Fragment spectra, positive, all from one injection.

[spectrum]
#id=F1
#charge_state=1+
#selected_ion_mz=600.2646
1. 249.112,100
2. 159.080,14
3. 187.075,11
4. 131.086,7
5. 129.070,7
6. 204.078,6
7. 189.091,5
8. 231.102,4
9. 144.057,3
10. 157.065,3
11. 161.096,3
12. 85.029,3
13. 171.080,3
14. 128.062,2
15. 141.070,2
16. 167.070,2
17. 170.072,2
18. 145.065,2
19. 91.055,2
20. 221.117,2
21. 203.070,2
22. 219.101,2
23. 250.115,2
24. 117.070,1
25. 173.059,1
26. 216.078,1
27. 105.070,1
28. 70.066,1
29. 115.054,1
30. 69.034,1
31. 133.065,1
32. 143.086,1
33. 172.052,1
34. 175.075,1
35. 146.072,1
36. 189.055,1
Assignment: Likely formula C28H38O13 ([M+NH4]+, ion C28H42NO13+). CE 27.5.
Possible structures for C28H38O13 [M+NH4]+ (probability): Lyoniresinol 9'-glucoside, COc1cc(C2c3c(cc(OC)c(O)c3OC)CC(CO)C2COC2OC(CO)C(O)C(O)C2O)cc(OC)c1O, p=26% | Lyoniresinol 9-glucoside, COc1cc(C2c3c(cc(OC)c(O)c3OC)CC(COC3OC(CO)C(O)C(O)C3O)C2CO)cc(OC)c1O, p=7% | something else, p=67%

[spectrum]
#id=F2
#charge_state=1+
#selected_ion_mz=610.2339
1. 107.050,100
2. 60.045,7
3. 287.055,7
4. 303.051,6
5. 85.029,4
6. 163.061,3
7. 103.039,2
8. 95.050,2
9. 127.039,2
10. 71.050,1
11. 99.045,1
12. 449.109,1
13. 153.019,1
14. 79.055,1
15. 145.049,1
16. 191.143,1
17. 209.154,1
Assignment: Composition C25H40NO16+; not identified further. CE 27.5.

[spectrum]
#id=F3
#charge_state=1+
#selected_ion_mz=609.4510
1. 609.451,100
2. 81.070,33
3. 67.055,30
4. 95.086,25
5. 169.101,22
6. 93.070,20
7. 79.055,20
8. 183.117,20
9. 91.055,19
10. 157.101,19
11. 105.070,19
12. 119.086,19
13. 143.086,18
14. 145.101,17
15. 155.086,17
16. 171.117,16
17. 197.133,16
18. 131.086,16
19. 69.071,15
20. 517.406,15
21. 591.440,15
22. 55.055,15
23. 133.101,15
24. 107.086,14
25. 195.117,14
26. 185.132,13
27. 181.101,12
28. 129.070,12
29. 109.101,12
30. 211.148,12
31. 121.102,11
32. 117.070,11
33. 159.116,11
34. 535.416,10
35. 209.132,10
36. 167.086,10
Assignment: Composition C39H61O5+; not identified further. CE 27.5.

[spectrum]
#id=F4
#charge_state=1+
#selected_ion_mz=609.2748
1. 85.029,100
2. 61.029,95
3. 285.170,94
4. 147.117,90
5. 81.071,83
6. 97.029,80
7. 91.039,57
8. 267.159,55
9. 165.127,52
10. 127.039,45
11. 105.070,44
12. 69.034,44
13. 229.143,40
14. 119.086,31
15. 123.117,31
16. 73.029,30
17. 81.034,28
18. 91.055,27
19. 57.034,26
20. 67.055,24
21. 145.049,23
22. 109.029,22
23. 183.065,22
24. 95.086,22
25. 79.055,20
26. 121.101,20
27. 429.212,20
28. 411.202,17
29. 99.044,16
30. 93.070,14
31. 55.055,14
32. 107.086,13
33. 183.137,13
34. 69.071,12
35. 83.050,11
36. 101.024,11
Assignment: Composition C27H45O15+; not identified further. CE 27.5.

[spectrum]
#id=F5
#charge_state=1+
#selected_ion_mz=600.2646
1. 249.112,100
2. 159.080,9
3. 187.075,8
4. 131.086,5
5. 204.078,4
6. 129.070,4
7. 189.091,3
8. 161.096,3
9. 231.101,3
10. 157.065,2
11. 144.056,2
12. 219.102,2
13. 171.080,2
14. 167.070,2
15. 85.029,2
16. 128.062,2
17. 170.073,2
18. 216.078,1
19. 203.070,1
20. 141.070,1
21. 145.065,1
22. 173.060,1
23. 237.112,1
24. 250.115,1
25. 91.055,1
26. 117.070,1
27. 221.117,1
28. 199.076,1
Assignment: Likely formula C28H38O13 ([M+NH4]+, ion C28H42NO13+). CE 27.5.
Possible structures for C28H38O13 [M+NH4]+ (probability): Lyoniresinol 9'-glucoside, COc1cc(C2c3c(cc(OC)c(O)c3OC)CC(CO)C2COC2OC(CO)C(O)C(O)C2O)cc(OC)c1O, p=26% | Lyoniresinol 9-glucoside, COc1cc(C2c3c(cc(OC)c(O)c3OC)CC(COC3OC(CO)C(O)C(O)C3O)C2CO)cc(OC)c1O, p=7% | something else, p=67%

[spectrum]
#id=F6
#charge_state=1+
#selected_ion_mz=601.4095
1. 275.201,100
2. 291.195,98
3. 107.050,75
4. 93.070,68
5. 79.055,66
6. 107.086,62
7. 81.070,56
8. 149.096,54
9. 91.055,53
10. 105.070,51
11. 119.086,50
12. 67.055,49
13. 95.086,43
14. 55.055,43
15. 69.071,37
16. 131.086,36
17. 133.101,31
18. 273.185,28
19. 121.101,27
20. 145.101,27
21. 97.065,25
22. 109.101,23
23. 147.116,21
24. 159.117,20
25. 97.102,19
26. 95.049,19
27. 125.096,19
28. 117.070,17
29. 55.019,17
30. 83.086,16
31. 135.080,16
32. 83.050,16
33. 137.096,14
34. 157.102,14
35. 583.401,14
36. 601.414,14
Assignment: Formula only (level 4): ion C36H57O7+; adduct uncertain. CE 27.5.

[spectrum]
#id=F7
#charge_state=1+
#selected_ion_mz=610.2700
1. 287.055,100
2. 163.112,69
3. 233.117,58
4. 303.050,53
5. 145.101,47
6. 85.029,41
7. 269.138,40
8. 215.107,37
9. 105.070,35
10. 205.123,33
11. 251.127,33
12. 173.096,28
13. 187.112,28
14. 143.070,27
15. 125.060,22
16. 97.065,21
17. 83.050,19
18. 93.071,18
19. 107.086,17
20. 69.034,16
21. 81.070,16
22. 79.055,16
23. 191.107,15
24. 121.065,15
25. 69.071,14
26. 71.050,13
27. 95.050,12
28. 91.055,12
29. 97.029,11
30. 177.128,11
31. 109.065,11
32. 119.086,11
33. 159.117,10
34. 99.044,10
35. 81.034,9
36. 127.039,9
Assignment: Composition C26H44NO15+; not identified further. CE 27.5.

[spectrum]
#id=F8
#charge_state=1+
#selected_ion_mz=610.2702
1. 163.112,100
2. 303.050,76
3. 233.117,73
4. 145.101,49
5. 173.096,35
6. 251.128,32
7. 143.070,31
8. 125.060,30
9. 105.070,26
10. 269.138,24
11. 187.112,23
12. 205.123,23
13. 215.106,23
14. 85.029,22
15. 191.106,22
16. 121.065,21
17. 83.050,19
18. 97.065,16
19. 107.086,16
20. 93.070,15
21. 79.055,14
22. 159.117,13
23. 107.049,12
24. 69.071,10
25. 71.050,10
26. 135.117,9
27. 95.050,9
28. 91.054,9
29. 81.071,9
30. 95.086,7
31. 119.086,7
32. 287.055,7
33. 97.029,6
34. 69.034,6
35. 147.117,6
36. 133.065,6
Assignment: Likely formula C26H40O15 ([M+NH4]+, ion C26H44NO15+). CE 27.5.

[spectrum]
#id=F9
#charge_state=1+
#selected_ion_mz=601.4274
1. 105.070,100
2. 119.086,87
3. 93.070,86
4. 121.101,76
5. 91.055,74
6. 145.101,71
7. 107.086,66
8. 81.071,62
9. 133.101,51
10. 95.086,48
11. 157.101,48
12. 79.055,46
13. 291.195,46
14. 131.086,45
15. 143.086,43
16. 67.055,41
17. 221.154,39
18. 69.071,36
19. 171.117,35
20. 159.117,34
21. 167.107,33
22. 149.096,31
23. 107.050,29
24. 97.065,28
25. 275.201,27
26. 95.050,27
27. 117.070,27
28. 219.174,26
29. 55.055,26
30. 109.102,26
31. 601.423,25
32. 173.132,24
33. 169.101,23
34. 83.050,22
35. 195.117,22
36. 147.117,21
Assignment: Composition C40H57O4+; not identified further. CE 27.5.

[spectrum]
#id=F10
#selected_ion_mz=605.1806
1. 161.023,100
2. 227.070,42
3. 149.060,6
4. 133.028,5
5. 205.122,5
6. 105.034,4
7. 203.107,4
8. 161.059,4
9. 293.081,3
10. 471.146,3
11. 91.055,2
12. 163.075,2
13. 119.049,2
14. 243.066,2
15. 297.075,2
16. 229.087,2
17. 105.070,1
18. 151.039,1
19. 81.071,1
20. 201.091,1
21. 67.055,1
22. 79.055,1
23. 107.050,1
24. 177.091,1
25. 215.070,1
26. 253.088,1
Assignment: Unknown. CE 27.5.

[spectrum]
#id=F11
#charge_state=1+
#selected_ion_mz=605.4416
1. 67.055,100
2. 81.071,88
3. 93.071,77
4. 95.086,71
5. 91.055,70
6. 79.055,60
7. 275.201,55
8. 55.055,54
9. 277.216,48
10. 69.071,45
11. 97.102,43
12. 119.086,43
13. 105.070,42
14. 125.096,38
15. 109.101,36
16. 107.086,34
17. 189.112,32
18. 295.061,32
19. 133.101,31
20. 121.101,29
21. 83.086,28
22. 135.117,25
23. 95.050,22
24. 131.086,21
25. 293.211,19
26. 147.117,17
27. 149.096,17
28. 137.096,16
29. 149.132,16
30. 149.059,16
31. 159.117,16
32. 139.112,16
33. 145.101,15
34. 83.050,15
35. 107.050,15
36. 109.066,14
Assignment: Composition C36H61O7+; not identified further. CE 27.5.

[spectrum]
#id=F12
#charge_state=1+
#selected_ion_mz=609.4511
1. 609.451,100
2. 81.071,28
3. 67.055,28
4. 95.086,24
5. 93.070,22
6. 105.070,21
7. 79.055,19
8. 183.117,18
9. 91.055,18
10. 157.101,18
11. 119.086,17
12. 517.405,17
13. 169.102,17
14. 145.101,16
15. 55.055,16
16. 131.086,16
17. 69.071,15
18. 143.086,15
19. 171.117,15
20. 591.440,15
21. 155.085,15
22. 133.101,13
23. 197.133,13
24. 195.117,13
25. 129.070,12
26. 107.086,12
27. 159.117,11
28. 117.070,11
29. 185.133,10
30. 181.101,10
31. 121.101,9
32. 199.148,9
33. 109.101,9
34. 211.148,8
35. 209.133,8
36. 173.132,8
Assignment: Composition C39H61O5+; not identified further. CE 27.5.

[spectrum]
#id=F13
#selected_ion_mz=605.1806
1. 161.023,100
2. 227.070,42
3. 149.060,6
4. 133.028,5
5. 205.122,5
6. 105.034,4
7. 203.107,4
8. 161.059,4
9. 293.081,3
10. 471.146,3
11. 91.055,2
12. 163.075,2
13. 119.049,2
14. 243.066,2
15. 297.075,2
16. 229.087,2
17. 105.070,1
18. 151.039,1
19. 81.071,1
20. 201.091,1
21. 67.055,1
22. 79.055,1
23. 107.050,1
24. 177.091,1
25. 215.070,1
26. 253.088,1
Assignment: No confident match or formula. CE 27.5.

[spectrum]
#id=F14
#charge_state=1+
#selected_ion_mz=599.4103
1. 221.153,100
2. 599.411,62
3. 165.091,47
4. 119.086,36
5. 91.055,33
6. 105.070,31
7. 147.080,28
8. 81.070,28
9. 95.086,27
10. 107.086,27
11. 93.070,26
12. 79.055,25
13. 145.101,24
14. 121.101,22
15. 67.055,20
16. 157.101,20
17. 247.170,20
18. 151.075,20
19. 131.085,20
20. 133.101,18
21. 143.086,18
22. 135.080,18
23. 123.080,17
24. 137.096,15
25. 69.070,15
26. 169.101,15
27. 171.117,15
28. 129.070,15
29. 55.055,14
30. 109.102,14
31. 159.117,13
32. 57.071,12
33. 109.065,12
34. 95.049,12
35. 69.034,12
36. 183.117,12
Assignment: Composition C40H55O4+; not identified further. CE 27.5.

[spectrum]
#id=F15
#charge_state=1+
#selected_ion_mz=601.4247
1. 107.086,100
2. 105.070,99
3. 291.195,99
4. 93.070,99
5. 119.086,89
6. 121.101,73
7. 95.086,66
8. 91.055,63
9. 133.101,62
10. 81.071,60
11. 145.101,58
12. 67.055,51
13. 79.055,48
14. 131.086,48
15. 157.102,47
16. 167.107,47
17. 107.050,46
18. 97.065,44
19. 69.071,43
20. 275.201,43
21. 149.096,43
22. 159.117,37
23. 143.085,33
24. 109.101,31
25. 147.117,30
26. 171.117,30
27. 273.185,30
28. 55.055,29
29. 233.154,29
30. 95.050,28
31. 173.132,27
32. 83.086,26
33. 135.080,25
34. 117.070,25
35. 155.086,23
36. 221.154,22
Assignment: Composition C40H57O4+; not identified further. CE 27.5.

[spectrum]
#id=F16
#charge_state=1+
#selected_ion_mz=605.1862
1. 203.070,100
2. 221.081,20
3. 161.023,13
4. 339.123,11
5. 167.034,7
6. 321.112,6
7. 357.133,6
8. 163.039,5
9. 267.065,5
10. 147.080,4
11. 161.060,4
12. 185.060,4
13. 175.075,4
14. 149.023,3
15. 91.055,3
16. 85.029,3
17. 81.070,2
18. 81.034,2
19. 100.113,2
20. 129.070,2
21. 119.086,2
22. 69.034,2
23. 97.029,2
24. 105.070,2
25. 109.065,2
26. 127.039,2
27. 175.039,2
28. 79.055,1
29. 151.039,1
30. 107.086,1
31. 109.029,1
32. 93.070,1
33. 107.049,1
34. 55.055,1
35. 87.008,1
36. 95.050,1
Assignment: Tentative composition C29H33O14+. CE 27.5.

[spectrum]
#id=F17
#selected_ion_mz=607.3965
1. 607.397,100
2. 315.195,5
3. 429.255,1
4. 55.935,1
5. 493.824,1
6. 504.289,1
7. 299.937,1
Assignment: Not annotated. CE 27.5.

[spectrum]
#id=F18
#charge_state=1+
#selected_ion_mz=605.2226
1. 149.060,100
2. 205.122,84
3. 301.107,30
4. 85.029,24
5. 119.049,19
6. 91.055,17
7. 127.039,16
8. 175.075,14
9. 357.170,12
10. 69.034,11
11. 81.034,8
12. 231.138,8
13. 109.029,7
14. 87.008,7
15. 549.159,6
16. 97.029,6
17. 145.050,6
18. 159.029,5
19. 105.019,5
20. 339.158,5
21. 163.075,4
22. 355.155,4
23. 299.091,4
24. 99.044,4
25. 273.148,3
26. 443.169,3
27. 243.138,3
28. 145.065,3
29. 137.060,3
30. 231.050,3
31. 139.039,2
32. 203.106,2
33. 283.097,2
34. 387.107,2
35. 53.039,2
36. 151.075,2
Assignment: Tentative composition C30H37O13+. CE 27.5.

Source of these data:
Source given for the study: Morus alba
Mass spectrometer: Q Exactive
Dataset: Reference metabolome of Morus alba, several tissues, redundant spectra removed
